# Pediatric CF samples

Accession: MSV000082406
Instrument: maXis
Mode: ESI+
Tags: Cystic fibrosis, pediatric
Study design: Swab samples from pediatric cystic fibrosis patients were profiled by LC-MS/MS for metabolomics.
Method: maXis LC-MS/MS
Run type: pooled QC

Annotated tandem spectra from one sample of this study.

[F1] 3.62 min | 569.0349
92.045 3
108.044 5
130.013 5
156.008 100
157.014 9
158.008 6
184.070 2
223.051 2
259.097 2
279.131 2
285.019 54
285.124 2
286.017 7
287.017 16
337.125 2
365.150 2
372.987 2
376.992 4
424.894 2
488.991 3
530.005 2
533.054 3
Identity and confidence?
Composition C20H19Cl2N8O4S2+; not identified further. Class: Benzene and substituted derivatives. Confidence 1.00.
Peaks:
108.044 = C6H6NO+
130.013 = C4H4NO4+
158.008 = C6H8NS2+

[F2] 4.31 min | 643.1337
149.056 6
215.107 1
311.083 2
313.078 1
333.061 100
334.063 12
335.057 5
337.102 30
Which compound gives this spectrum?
Composition C24H28N8NaO8S2+; not identified further. Confidence 0.98.

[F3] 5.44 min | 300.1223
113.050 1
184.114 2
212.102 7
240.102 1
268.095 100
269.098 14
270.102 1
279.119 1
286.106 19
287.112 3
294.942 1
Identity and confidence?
Ion C17H18NO4+, likely [M+H]+ of C17H17NO4; structure open. Class: Coumarins and derivatives. Confidence 1.00.
Structure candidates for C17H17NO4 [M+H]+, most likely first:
COC(=O)c1cc2cc3c4c(c2oc1=O)CCCN4CCC3 (in silico) (0.20)
something else (0.80)
Peaks:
268.095 = C16H14NO3+ (CH4O lost)
286.106 = C16H16NO4+ (CH2 lost)

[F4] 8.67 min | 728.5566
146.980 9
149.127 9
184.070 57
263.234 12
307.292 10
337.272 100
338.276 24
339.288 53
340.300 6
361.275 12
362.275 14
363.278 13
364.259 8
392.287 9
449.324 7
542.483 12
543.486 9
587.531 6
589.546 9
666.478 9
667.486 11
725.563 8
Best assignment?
Composition C41H79NO7P+; not identified further. Class: Glycerophospholipids. Confidence 0.99.
Peaks:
337.272 = C21H37O3+
339.288 = C21H39O3+
340.300 = C24H38N+
361.275 = C26H35N+•
364.259 = C18H39NO4P+
543.486 = C33H68O3P+

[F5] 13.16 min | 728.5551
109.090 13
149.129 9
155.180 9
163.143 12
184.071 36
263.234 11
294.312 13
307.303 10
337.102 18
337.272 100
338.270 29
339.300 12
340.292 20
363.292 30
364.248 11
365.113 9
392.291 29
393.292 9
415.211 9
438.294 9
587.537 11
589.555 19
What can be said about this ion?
Composition C41H79NO7P+; not identified further. Class: Glycerophospholipids. Confidence 0.99.
Peaks:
337.272 = C21H37O3+
363.292 = C26H37N+•
364.248 = C21H34NO4+
392.291 = C20H43NO4P+
587.537 = C39H71O3+
589.555 = C39H73O3+
